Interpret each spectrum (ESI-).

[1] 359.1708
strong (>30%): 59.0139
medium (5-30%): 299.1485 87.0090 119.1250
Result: Ion formula C17H27O8-; adduct and structure open. Estimated probability 0.96. It comes off at 888 s. Energy setting: 30.
Annotated peaks: m/z 59.0139 C2H3O2- | m/z 87.0090 C3H3O3-

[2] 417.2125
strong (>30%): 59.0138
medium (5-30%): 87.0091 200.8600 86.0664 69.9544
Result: Ion formula C20H33O9-; adduct and structure open. Estimated probability 0.90. It comes off at 888 s. Energy setting: 30.
Annotated peaks: m/z 59.0138 C2H3O2- | m/z 87.0091 C3H3O3-

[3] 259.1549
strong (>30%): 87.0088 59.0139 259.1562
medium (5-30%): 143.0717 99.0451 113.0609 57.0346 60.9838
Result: Ion formula C13H23O5-; adduct and structure open. Estimated probability 1.00. It comes off at 888 s. Energy setting: 30.
Annotated peaks: m/z 57.0346 C3H5O- | m/z 59.0139 C2H3O2- | m/z 87.0088 C3H3O3- (loss of C10H20O2) | m/z 99.0451 C5H7O2- (loss of C8H16O3) | m/z 113.0609 C6H9O2- (loss of C7H14O3) | m/z 143.0717 C7H11O3- (loss of C6H12O2) | m/z 259.1562 precursor

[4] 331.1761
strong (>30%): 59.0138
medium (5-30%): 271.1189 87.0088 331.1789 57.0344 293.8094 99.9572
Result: Ion formula C16H27O7-; adduct and structure open. Estimated probability 0.98. It comes off at 888 s. Energy setting: 30.
Annotated peaks: m/z 57.0344 C3H5O- | m/z 59.0138 C2H3O2- | m/z 87.0088 C3H3O3- | m/z 271.1189 C13H19O6- (loss of C3H8O) | m/z 331.1789 precursor

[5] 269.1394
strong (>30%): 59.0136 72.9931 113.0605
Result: Ion formula C14H21O5-; adduct and structure open. Estimated probability 0.97. It comes off at 888 s. Energy setting: 30.
Annotated peaks: m/z 59.0136 C2H3O2- | m/z 72.9931 C2HO3- (loss of C12H20O2) | m/z 113.0605 C6H9O2- (loss of C8H12O3)

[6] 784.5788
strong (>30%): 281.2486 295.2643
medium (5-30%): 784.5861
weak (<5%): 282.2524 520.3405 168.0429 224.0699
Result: Unknown. It comes off at 888 s. Energy setting: 30.

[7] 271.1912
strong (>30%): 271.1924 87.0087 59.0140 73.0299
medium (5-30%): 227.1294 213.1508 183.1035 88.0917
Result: Ion formula C15H27O4-; adduct and structure open. Estimated probability 1.00. It comes off at 889 s. Energy setting: 30.
Annotated peaks: m/z 59.0140 C2H3O2- | m/z 73.0299 C3H5O2- (loss of C12H22O2) | m/z 87.0087 C3H3O3- (loss of C12H24O) | m/z 183.1035 C10H15O3- (loss of C5H12O) | m/z 227.1294 C12H19O4- (loss of C3H8) | m/z 271.1924 precursor

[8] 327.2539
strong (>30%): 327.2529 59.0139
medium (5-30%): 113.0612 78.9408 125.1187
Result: Ion formula C19H35O4-; adduct and structure open. Estimated probability 0.92. It comes off at 889 s. Energy setting: 30.
Annotated peaks: m/z 59.0139 C2H3O2- | m/z 113.0612 C6H9O2- | m/z 327.2529 precursor

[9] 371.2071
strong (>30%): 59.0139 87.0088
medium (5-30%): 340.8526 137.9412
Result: Ion formula C19H31O7-; adduct and structure open. Estimated probability 0.96. It comes off at 889 s. Energy setting: 30.
Annotated peaks: m/z 59.0139 C2H3O2- | m/z 87.0088 C3H3O3-

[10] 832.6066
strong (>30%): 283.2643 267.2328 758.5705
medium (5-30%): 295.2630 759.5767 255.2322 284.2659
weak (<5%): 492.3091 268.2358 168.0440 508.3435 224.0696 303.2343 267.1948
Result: Level 3: PC 17:1_18:0 | C43H84NO8P | [M+CH3COO]-. Double-bond positions are not determined. It comes off at 889 s. Energy setting: 30.
Annotated peaks: m/z 255.2322 C16H31O2- | m/z 267.2328 C17H31O2- | m/z 283.2643 C18H35O2- | m/z 492.3091 C24H47NO7P- | m/z 758.5705 C42H81NO8P- (loss of C3H6O2)

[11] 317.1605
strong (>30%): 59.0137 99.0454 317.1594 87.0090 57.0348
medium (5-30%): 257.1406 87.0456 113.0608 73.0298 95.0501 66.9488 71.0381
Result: Ion formula C15H25O7-; adduct and structure open. Estimated probability 0.92. It comes off at 890 s. Energy setting: 30.
Annotated peaks: m/z 57.0348 C3H5O- | m/z 59.0137 C2H3O2- | m/z 73.0298 C3H5O2- | m/z 87.0090 C3H3O3- | m/z 87.0456 C4H7O2- | m/z 95.0501 C6H7O- | m/z 99.0454 C5H7O2- | m/z 113.0608 C6H9O2- | m/z 317.1594 precursor

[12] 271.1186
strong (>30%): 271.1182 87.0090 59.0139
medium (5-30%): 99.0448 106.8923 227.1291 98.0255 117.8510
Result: Ion formula C13H19O6-; adduct and structure open. Estimated probability 0.99. It comes off at 890 s. Energy setting: 30.
Annotated peaks: m/z 59.0139 C2H3O2- | m/z 87.0090 C3H3O3- (loss of C10H16O3) | m/z 99.0448 C5H7O2- (loss of C8H12O4) | m/z 227.1291 C12H19O4- (loss of CO2) | m/z 271.1182 precursor

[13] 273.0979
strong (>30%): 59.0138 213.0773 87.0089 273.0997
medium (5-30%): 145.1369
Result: Ion formula C12H17O7-; adduct and structure open. Estimated probability 0.99. It comes off at 890 s. Energy setting: 30.
Annotated peaks: m/z 59.0138 C2H3O2- | m/z 87.0089 C3H3O3- (loss of C9H14O4) | m/z 213.0773 C10H13O5- (loss of C2H4O2) | m/z 273.0997 precursor

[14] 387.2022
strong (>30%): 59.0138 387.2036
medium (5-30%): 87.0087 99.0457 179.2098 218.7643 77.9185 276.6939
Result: Ion formula C19H31O8-; adduct and structure open. Estimated probability 0.99. It comes off at 890 s. Energy setting: 30.
Annotated peaks: m/z 59.0138 C2H3O2- | m/z 87.0087 C3H3O3- | m/z 99.0457 C5H7O2- | m/z 387.2036 precursor

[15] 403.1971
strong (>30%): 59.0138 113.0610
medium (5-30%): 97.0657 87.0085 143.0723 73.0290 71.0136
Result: Ion formula C19H31O9-; adduct and structure open. Estimated probability 0.99. It comes off at 890 s. Energy setting: 30.
Annotated peaks: m/z 59.0138 C2H3O2- | m/z 71.0136 C3H3O2- | m/z 73.0290 C3H5O2- | m/z 87.0085 C3H3O3- | m/z 97.0657 C6H9O- | m/z 113.0610 C6H9O2- | m/z 143.0723 C7H11O3-

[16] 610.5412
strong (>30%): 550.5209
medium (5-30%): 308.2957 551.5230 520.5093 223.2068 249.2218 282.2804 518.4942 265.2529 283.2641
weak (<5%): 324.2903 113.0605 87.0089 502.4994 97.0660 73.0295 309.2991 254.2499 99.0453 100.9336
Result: Ion C37H72NO5-, likely [M+CH3COO]- of C35H69NO3; structure open. Likely class: Sphingolipids. Estimated probability 0.97. It comes off at 891 s. Energy setting: 30.
Annotated peaks: m/z 113.0605 C6H9O2- | m/z 223.2068 C15H27O- | m/z 249.2218 C17H29O- | m/z 265.2529 C18H33O- | m/z 282.2804 C18H36NO- | m/z 283.2641 C18H35O2- | m/z 308.2957 C20H38NO- | m/z 324.2903 C20H38NO2- | m/z 518.4942 C34H64NO2- (loss of C3H8O3) | m/z 520.5093 C34H66NO2- (loss of C3H6O3) | m/z 550.5209 C35H68NO3- (loss of C2H4O2)

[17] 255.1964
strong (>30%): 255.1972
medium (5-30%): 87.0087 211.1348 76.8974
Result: Ion formula C15H27O3-; adduct and structure open. Estimated probability 0.97. It comes off at 891 s. Energy setting: 30.
Annotated peaks: m/z 87.0087 C3H3O3- (loss of C12H24) | m/z 211.1348 C12H19O3- (loss of C3H8) | m/z 255.1972 precursor

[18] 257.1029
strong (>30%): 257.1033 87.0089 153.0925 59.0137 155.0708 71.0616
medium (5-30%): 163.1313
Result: Ion formula C12H17O6-; adduct and structure open. Estimated probability 0.98. It comes off at 891 s. Energy setting: 30.
Annotated peaks: m/z 59.0137 C2H3O2- (loss of C10H14O4) | m/z 87.0089 C3H3O3- (loss of C9H14O3) | m/z 153.0925 C9H13O2- (loss of C3H4O4) | m/z 155.0708 C8H11O3- (loss of C4H6O3) | m/z 257.1033 precursor

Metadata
Organism or sample type: Caenorhabditis elegans
Mass spectrometer: Thermo Orbitrap ID-X Tribrid
Preparation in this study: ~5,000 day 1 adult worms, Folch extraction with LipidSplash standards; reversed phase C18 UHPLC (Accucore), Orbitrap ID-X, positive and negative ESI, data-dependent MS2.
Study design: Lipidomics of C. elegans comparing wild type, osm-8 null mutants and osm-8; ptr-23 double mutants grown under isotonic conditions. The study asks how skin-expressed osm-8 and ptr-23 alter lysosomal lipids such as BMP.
Sample: time: day 1 adult; genotype: osm-8(dr170) ptr-23(dr180) double mutant; method: negative mode lipidomics, C18; medium: NGM plates with OP50, 51 mM NaCl; material: whole worms (day 1 adults)
Study: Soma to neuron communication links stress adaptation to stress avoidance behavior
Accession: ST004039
